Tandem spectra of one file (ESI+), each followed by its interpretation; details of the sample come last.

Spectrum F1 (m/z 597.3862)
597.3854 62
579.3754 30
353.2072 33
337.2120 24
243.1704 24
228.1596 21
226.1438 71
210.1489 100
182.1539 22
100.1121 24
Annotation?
Best formula C30H52N4O8 as [M+H]+; not identified further. RT 5.3 min.
Peak assignments: 100.1121 C6H14N+; 182.1539 C11H20NO+; 210.1489 C12H20NO2+; 226.1438 C12H20NO3+; 228.1596 C12H22NO3+; 243.1704 C12H23N2O3+; 337.2120 C18H29N2O4+; 353.2072 C18H29N2O5+; 579.3754 C30H51N4O7+; 597.3854 precursor

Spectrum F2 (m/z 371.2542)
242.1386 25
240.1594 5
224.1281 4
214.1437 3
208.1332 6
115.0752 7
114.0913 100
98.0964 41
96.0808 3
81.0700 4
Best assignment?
Likely formula C19H34N2O5 ([M+H]+, ion C19H35N2O5+). Confidence 0.76. RT 5.6 min.
Peak assignments: 98.0964 C6H12N+; 114.0913 C6H12NO+; 115.0752 C6H11O2+; 208.1332 C12H18NO2+; 224.1281 C12H18NO3+; 240.1594 C13H22NO3+; 242.1386 C12H20NO4+

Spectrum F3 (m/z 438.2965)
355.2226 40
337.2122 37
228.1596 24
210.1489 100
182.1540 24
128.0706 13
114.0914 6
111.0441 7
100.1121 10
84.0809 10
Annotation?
Ion formula C23H40N3O5+; adduct and structure open. Confidence 0.95. RT 5.2 min.
Peak assignments: 84.0809 C5H10N+; 100.1121 C6H14N+; 111.0441 C6H7O2+; 114.0914 C6H12NO+; 128.0706 C6H10NO2+; 182.1540 C11H20NO+; 210.1489 C12H20NO2+; 228.1596 C12H22NO3+; 337.2122 C18H29N2O4+; 355.2226 C18H31N2O5+

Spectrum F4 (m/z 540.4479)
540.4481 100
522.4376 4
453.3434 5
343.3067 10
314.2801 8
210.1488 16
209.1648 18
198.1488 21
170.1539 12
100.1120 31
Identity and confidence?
Likely formula C29H57N5O4 ([M+H]+, ion C29H58N5O4+). Confidence 0.95. RT 5.4 min.
Peak assignments: 100.1120 C6H14N+; 170.1539 C10H20NO+; 198.1488 C11H20NO2+; 209.1648 C12H21N2O+; 210.1488 C12H20NO2+; 314.2801 C17H36N3O2+; 343.3067 C18H39N4O2+; 453.3434 C24H45N4O4+; 522.4376 C29H56N5O3+; 540.4481 precursor

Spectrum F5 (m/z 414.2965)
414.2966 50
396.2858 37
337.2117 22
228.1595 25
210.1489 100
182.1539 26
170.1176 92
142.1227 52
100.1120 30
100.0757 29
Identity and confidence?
Best ion formula, uncertain: C21H40N3O5+. Confidence 0.81. RT 5.1 min.
Structure candidates for C21H39N3O5 [M+H]+, most likely first: CCC(C)C(CC(=O)NC(C)CC1OC1O)NC(=O)CC(CC(C)C)NC(C)=O, p=0.18; something else, p=0.82
Peak assignments: 100.0757 C5H10NO+; 100.1120 C6H14N+; 142.1227 C8H16NO+; 170.1176 C9H16NO2+; 182.1539 C11H20NO+; 210.1489 C12H20NO2+; 228.1595 C12H22NO3+; 337.2117 C18H29N2O4+; 396.2858 C21H38N3O4+; 414.2966 precursor

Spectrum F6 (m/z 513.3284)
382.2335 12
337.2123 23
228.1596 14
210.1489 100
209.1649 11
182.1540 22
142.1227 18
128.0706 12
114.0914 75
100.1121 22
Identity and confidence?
Likely formula C25H44N4O7 ([M+H]+, ion C25H45N4O7+). Confidence 0.95. RT 5.1 min.
Peak assignments: 100.1121 C6H14N+; 114.0914 C6H12NO+; 128.0706 C6H10NO2+; 142.1227 C8H16NO+; 182.1540 C11H20NO+; 209.1649 C12H21N2O+; 210.1489 C12H20NO2+; 228.1596 C12H22NO3+; 337.2123 C18H29N2O4+; 382.2335 C19H32N3O5+

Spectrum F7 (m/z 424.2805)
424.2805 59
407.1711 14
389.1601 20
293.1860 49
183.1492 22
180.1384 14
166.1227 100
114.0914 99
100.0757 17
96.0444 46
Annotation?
Ion formula C22H38N3O5+; adduct and structure open. Confidence 0.97. RT 5.4 min.
Peak assignments: 96.0444 C5H6NO+; 100.0757 C5H10NO+; 114.0914 C6H12NO+; 166.1227 C10H16NO+; 180.1384 C11H18NO+; 183.1492 C10H19N2O+; 293.1860 C16H25N2O3+; 424.2805 precursor

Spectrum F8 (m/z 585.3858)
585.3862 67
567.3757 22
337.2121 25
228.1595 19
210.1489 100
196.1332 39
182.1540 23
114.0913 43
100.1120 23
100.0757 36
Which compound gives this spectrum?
Likely formula C29H52N4O8 ([M+H]+, ion C29H53N4O8+). Likely class: Fatty Acyls. Confidence 0.93. RT 5.0 min.
Peak assignments: 100.0757 C5H10NO+; 100.1120 C6H14N+; 114.0913 C6H12NO+; 182.1540 C11H20NO+; 196.1332 C11H18NO2+; 210.1489 C12H20NO2+; 228.1595 C12H22NO3+; 337.2121 C18H29N2O4+; 567.3757 C29H51N4O7+; 585.3862 precursor

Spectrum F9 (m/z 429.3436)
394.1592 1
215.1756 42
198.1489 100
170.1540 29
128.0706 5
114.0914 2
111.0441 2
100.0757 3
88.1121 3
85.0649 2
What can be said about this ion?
Ion formula C22H45N4O4+; adduct and structure open. Likely class: Fatty Acyls. Confidence 1.00. RT 4.9 min.
Structure candidates for C11H22N2O2 [2M+H]+, most likely first: N'-pentylhexanediamide, CCCCCNC(=O)CCCCC(N)=O, p=0.30; N'-(3-methylbutyl)hexanediamide, CC(C)CCNC(=O)CCCCC(N)=O, p=0.05; something else, p=0.65
Peak assignments: 128.0706 C6H10NO2+; 170.1540 C10H20NO+; 198.1489 C11H20NO2+; 215.1756 C11H23N2O2+

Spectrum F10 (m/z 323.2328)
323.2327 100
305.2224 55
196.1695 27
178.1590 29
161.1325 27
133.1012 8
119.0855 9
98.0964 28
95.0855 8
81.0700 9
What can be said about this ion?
Likely formula C18H30N2O3 ([M+H]+, ion C18H31N2O3+). Confidence 0.80. RT 5.4 min.
Peak assignments: 81.0700 C6H9+; 95.0855 C7H11+; 98.0964 C6H12N+; 119.0855 C9H11+; 133.1012 C10H13+; 161.1325 C12H17+; 178.1590 C12H20N+; 196.1695 C12H22NO+; 305.2224 C18H29N2O2+; 323.2327 precursor

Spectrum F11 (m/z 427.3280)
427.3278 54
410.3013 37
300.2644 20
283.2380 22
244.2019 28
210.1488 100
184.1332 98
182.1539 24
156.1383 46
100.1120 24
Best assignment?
Likely formula C22H42N4O4 ([M+H]+, ion C22H43N4O4+). Confidence 0.97. RT 5.2 min.
Peak assignments: 100.1120 C6H14N+; 156.1383 C9H18NO+; 182.1539 C11H20NO+; 184.1332 C10H18NO2+; 210.1488 C12H20NO2+; 244.2019 C12H26N3O2+; 283.2380 C16H31N2O2+; 300.2644 C16H34N3O2+; 410.3013 C22H40N3O4+; 427.3278 precursor

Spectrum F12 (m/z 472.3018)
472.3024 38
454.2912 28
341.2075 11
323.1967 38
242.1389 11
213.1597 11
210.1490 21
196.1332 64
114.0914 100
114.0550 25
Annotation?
Likely formula C23H41N3O7 ([M+H]+, ion C23H42N3O7+). Confidence 0.95. RT 4.8 min.
Peak assignments: 114.0550 C5H8NO2+; 114.0914 C6H12NO+; 196.1332 C11H18NO2+; 210.1490 C12H20NO2+; 213.1597 C11H21N2O2+; 242.1389 C12H20NO4+; 323.1967 C17H27N2O4+; 341.2075 C17H29N2O5+; 454.2912 C23H40N3O6+; 472.3024 precursor

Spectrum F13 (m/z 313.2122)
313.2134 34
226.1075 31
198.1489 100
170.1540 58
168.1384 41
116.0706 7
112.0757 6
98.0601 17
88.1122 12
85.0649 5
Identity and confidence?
Likely formula C16H28N2O4 ([M+H]+, ion C16H29N2O4+). Confidence 0.73. RT 5.6 min.
Peak assignments: 85.0649 C5H9O+; 88.1122 C5H14N+; 98.0601 C5H8NO+; 112.0757 C6H10NO+; 116.0706 C5H10NO2+; 168.1384 C10H18NO+; 170.1540 C10H20NO+; 198.1489 C11H20NO2+; 226.1075 C11H16NO4+; 313.2134 precursor

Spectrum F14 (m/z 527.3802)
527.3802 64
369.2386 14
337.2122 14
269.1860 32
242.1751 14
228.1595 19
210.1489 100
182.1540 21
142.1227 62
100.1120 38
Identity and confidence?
Likely formula C27H50N4O6 ([M+H]+, ion C27H51N4O6+). Confidence 0.99. RT 5.7 min.
Structure candidates for C27H50N4O6 [M+H]+, most likely first: COC(=O)CCCCC(=O)NCCCCCCNC(=O)CCCCC(=O)NCCCCCCNC(C)=O (in silico), p=0.13; something else, p=0.87
Peak assignments: 100.1120 C6H14N+; 142.1227 C8H16NO+; 182.1540 C11H20NO+; 210.1489 C12H20NO2+; 228.1595 C12H22NO3+; 242.1751 C13H24NO3+; 269.1860 C14H25N2O3+; 337.2122 C18H29N2O4+; 369.2386 C19H33N2O5+; 527.3802 precursor

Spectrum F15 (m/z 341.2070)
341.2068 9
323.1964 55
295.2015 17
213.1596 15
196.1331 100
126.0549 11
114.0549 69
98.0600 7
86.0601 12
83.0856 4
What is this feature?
Ion formula C17H29N2O5+; adduct and structure open. Confidence 1.00. RT 5.3 min.
Peak assignments: 83.0856 C6H11+; 86.0601 C4H8NO+; 98.0600 C5H8NO+; 114.0549 C5H8NO2+; 126.0549 C6H8NO2+; 196.1331 C11H18NO2+; 213.1596 C11H21N2O2+; 295.2015 C16H27N2O3+; 323.1964 C17H27N2O4+; 341.2068 precursor

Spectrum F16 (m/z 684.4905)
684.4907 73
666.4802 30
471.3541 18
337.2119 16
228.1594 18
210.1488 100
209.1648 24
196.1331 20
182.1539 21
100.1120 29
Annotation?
Best ion formula, uncertain: C35H66N5O8+. Confidence 0.55. RT 5.3 min.
Peak assignments: 100.1120 C6H14N+; 182.1539 C11H20NO+; 196.1331 C11H18NO2+; 209.1648 C12H21N2O+; 210.1488 C12H20NO2+; 228.1594 C12H22NO3+; 337.2119 C18H29N2O4+; 471.3541 C24H47N4O5+; 666.4802 C35H64N5O7+; 684.4907 precursor

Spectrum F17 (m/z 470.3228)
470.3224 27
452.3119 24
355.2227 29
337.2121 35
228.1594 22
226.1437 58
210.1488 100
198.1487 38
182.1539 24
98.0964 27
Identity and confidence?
Likely formula C24H43N3O6 ([M+H]+, ion C24H44N3O6+). Confidence 0.87. RT 5.1 min.
Peak assignments: 98.0964 C6H12N+; 182.1539 C11H20NO+; 198.1487 C11H20NO2+; 210.1488 C12H20NO2+; 226.1437 C12H20NO3+; 228.1594 C12H22NO3+; 337.2121 C18H29N2O4+; 355.2227 C18H31N2O5+; 452.3119 C24H42N3O5+; 470.3224 precursor

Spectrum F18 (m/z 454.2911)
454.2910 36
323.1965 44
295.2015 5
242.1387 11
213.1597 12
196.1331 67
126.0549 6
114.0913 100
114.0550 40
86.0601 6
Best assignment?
Ion C23H40N3O6+; neutral C23H39N3O6, RDBE 6; structure open. RT 5.7 min.
Peak assignments: 86.0601 C4H8NO+; 114.0550 C5H8NO2+; 114.0913 C6H12NO+; 126.0549 C6H8NO2+; 196.1331 C11H18NO2+; 213.1597 C11H21N2O2+; 242.1387 C12H20NO4+; 295.2015 C16H27N2O3+; 323.1965 C17H27N2O4+; 454.2910 precursor

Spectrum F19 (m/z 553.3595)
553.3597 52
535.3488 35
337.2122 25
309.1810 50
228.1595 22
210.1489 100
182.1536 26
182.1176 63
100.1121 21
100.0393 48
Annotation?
Likely formula C28H48N4O7 ([M+H]+, ion C28H49N4O7+). Confidence 0.95. RT 5.6 min.
Peak assignments: 100.0393 C4H6NO2+; 100.1121 C6H14N+; 182.1176 C10H16NO2+; 182.1536 C11H20NO+; 210.1489 C12H20NO2+; 228.1595 C12H22NO3+; 309.1810 C16H25N2O4+; 337.2122 C18H29N2O4+; 535.3488 C28H47N4O6+; 553.3597 precursor

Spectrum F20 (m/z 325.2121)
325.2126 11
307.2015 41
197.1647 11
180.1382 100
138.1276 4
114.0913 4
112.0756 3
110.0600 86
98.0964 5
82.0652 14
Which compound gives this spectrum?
Ion formula C17H29N2O4+; adduct and structure open. Confidence 0.99. RT 5.3 min.
Peak assignments: 82.0652 C5H8N+; 98.0964 C6H12N+; 110.0600 C6H8NO+; 180.1382 C11H18NO+; 197.1647 C11H21N2O+; 307.2015 C17H27N2O3+; 325.2126 precursor

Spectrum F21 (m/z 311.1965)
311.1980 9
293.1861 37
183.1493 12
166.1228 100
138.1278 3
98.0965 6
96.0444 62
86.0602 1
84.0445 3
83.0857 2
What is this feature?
Ion formula C16H27N2O4+; adduct and structure open. Confidence 0.91. RT 4.9 min.
Peak assignments: 96.0444 C5H6NO+; 98.0965 C6H12N+; 166.1228 C10H16NO+; 183.1493 C10H19N2O+; 293.1861 C16H25N2O3+; 311.1980 precursor

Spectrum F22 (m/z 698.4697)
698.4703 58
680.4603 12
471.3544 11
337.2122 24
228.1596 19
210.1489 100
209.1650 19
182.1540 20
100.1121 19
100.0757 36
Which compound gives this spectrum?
C35H64N5O9+ fits the precursor and fragments; [M+H]+ of C35H63N5O9. Structure not assigned. RT 5.3 min.
Peak assignments: 100.0757 C5H10NO+; 100.1121 C6H14N+; 182.1540 C11H20NO+; 209.1650 C12H21N2O+; 210.1489 C12H20NO2+; 228.1596 C12H22NO3+; 337.2122 C18H29N2O4+; 471.3544 C24H47N4O5+; 680.4603 C35H62N5O8+; 698.4703 precursor

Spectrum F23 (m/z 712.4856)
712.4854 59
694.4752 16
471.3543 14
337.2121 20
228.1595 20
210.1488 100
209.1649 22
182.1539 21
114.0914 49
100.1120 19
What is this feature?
Likely formula C36H65N5O9 ([M+H]+, ion C36H66N5O9+). Confidence 0.98. RT 5.6 min.
Structure candidates for C36H65N5O9 [M+H]+, most likely first: O=C(O)CCCCCNC(=O)CCCCCNC(=O)CCCCCNC(=O)CCCCCNC(=O)CCCCCNC(=O)CCCCC(=O)O, p=0.44; something else, p=0.56
Peak assignments: 100.1120 C6H14N+; 114.0914 C6H12NO+; 182.1539 C11H20NO+; 209.1649 C12H21N2O+; 210.1488 C12H20NO2+; 228.1595 C12H22NO3+; 337.2121 C18H29N2O4+; 471.3543 C24H47N4O5+; 694.4752 C36H64N5O8+; 712.4854 precursor

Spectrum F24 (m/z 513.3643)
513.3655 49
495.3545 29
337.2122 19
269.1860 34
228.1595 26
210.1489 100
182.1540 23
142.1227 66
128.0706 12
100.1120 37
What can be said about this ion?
Likely formula C26H48N4O6 ([M+H]+, ion C26H49N4O6+). Likely class: Fatty Acyls. Confidence 0.99. RT 5.0 min.
Peak assignments: 100.1120 C6H14N+; 128.0706 C6H10NO2+; 142.1227 C8H16NO+; 182.1540 C11H20NO+; 210.1489 C12H20NO2+; 228.1595 C12H22NO3+; 269.1860 C14H25N2O3+; 337.2122 C18H29N2O4+; 495.3545 C26H47N4O5+; 513.3655 precursor

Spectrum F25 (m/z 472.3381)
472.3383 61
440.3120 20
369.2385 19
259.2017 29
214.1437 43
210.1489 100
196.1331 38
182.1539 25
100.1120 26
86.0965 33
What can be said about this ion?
Likely formula C24H45N3O6 ([M+H]+, ion C24H46N3O6+). Confidence 0.97. RT 5.4 min.
Peak assignments: 86.0965 C5H12N+; 100.1120 C6H14N+; 182.1539 C11H20NO+; 196.1331 C11H18NO2+; 210.1489 C12H20NO2+; 214.1437 C11H20NO3+; 259.2017 C13H27N2O3+; 369.2385 C19H33N2O5+; 440.3120 C23H42N3O5+; 472.3383 precursor

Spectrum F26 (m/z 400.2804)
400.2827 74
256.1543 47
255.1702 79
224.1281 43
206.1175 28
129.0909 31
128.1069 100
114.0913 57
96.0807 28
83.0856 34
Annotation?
Likely formula C20H37N3O5 ([M+H]+, ion C20H38N3O5+). Confidence 0.98. RT 5.4 min.
Peak assignments: 83.0856 C6H11+; 96.0807 C6H10N+; 114.0913 C6H12NO+; 128.1069 C7H14NO+; 129.0909 C7H13O2+; 206.1175 C12H16NO2+; 224.1281 C12H18NO3+; 255.1702 C13H23N2O3+; 256.1543 C13H22NO4+; 400.2827 precursor

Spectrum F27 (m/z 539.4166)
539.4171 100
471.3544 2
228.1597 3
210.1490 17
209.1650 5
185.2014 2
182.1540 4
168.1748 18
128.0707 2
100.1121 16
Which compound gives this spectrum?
Ion formula C29H55N4O5+; adduct and structure open. Confidence 0.96. RT 4.8 min.
Peak assignments: 100.1121 C6H14N+; 128.0707 C6H10NO2+; 168.1748 C11H22N+; 182.1540 C11H20NO+; 185.2014 C11H25N2+; 209.1650 C12H21N2O+; 210.1490 C12H20NO2+; 228.1597 C12H22NO3+; 471.3544 C24H47N4O5+; 539.4171 precursor

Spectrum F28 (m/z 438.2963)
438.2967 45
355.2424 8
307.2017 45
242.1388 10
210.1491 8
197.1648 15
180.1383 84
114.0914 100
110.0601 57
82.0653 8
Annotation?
Ion formula C23H40N3O5+; adduct and structure open. Confidence 0.98. RT 4.8 min.
Peak assignments: 82.0653 C5H8N+; 110.0601 C6H8NO+; 114.0914 C6H12NO+; 180.1383 C11H18NO+; 197.1648 C11H21N2O+; 210.1491 C12H20NO2+; 242.1388 C12H20NO4+; 307.2017 C17H27N2O3+; 438.2967 precursor

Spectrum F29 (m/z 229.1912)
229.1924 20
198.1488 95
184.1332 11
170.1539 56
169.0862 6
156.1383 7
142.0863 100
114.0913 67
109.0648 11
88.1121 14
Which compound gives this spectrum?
Ion formula C12H25N2O2+; adduct and structure open. Confidence 1.00. RT 5.2 min.
Peak assignments: 88.1121 C5H14N+; 109.0648 C7H9O+; 114.0913 C6H12NO+; 142.0863 C7H12NO2+; 156.1383 C9H18NO+; 170.1539 C10H20NO+; 184.1332 C10H18NO2+; 198.1488 C11H20NO2+; 229.1924 precursor

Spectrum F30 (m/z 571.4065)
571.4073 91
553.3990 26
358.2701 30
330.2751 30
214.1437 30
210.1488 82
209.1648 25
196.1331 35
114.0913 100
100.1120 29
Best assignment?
Likely formula C29H54N4O7 ([M+H]+, ion C29H55N4O7+). Confidence 0.95. RT 5.0 min.
Peak assignments: 100.1120 C6H14N+; 114.0913 C6H12NO+; 196.1331 C11H18NO2+; 209.1648 C12H21N2O+; 210.1488 C12H20NO2+; 214.1437 C11H20NO3+; 330.2751 C17H36N3O3+; 358.2701 C18H36N3O4+; 571.4073 precursor

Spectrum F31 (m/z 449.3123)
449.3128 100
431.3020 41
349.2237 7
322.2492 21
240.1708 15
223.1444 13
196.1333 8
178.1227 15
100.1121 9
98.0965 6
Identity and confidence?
Ion formula C24H41N4O4+; adduct and structure open. Confidence 0.99. RT 4.9 min.
Peak assignments: 98.0965 C6H12N+; 100.1121 C6H14N+; 178.1227 C11H16NO+; 196.1333 C11H18NO2+; 223.1444 C12H19N2O2+; 240.1708 C12H22N3O2+; 322.2492 C18H32N3O2+; 349.2237 C18H29N4O3+; 431.3020 C24H39N4O3+; 449.3128 precursor

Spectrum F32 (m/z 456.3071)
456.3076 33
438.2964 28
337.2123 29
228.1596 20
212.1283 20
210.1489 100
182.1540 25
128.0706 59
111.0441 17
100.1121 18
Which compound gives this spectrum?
Likely formula C23H41N3O6 ([M+H]+, ion C23H42N3O6+). Confidence 0.84. RT 5.0 min.
Peak assignments: 100.1121 C6H14N+; 111.0441 C6H7O2+; 128.0706 C6H10NO2+; 182.1540 C11H20NO+; 210.1489 C12H20NO2+; 212.1283 C11H18NO3+; 228.1596 C12H22NO3+; 337.2123 C18H29N2O4+; 438.2964 C23H40N3O5+; 456.3076 precursor

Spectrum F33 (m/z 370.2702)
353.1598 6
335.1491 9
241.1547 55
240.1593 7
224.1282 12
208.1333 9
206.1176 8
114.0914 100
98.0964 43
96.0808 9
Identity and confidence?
Likely formula C19H35N3O4 ([M+H]+, ion C19H36N3O4+). Confidence 0.90. RT 4.9 min.
Peak assignments: 96.0808 C6H10N+; 98.0964 C6H12N+; 114.0914 C6H12NO+; 208.1333 C12H18NO2+; 224.1282 C12H18NO3+; 240.1593 C13H22NO3+; 241.1547 C12H21N2O3+

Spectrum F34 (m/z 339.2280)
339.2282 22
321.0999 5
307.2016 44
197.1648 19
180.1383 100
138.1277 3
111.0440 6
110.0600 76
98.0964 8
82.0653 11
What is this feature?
Likely formula C18H30N2O4 ([M+H]+, ion C18H31N2O4+). Confidence 0.87. RT 5.2 min.
Peak assignments: 82.0653 C5H8N+; 98.0964 C6H12N+; 110.0600 C6H8NO+; 111.0440 C6H7O2+; 180.1383 C11H18NO+; 197.1648 C11H21N2O+; 307.2016 C17H27N2O3+; 339.2282 precursor

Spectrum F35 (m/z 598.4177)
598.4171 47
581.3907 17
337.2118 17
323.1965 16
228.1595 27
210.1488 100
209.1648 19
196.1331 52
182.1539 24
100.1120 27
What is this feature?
Likely formula C30H55N5O7 ([M+H]+, ion C30H56N5O7+). Likely class: Fatty Acyls. Confidence 0.96. RT 5.3 min.
Peak assignments: 100.1120 C6H14N+; 182.1539 C11H20NO+; 196.1331 C11H18NO2+; 209.1648 C12H21N2O+; 210.1488 C12H20NO2+; 228.1595 C12H22NO3+; 323.1965 C17H27N2O4+; 337.2118 C18H29N2O4+; 581.3907 C30H53N4O7+; 598.4171 precursor

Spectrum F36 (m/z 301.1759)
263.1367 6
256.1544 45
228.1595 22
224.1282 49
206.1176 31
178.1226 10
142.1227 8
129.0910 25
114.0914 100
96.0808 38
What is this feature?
Ion formula C14H25N2O5+; adduct and structure open. Likely class: Fatty Acyls. Confidence 0.96. RT 5.1 min.
Peak assignments: 96.0808 C6H10N+; 114.0914 C6H12NO+; 129.0910 C7H13O2+; 142.1227 C8H16NO+; 178.1226 C11H16NO+; 206.1176 C12H16NO2+; 224.1282 C12H18NO3+; 228.1595 C12H22NO3+; 256.1544 C13H22NO4+

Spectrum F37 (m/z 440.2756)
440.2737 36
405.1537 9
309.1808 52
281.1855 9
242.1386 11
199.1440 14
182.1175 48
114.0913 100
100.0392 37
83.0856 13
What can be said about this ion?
Formula only (level 4): C22H37N3O6, [M+H]+. RT 5.3 min.
Peak assignments: 83.0856 C6H11+; 100.0392 C4H6NO2+; 114.0913 C6H12NO+; 182.1175 C10H16NO2+; 199.1440 C10H19N2O2+; 242.1386 C12H20NO4+; 281.1855 C15H25N2O3+; 309.1808 C16H25N2O4+; 440.2737 precursor

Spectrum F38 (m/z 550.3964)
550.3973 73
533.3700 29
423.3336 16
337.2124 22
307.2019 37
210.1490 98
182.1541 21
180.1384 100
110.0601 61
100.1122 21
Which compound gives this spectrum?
Ion formula C29H52N5O5+; adduct and structure open. Confidence 0.95. RT 5.5 min.
Peak assignments: 100.1122 C6H14N+; 110.0601 C6H8NO+; 180.1384 C11H18NO+; 182.1541 C11H20NO+; 210.1490 C12H20NO2+; 307.2019 C17H27N2O3+; 337.2124 C18H29N2O4+; 423.3336 C23H43N4O3+; 533.3700 C29H49N4O5+; 550.3973 precursor

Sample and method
Source given for the study: environmental samples
Mass spectrometer: Q Exactive
Study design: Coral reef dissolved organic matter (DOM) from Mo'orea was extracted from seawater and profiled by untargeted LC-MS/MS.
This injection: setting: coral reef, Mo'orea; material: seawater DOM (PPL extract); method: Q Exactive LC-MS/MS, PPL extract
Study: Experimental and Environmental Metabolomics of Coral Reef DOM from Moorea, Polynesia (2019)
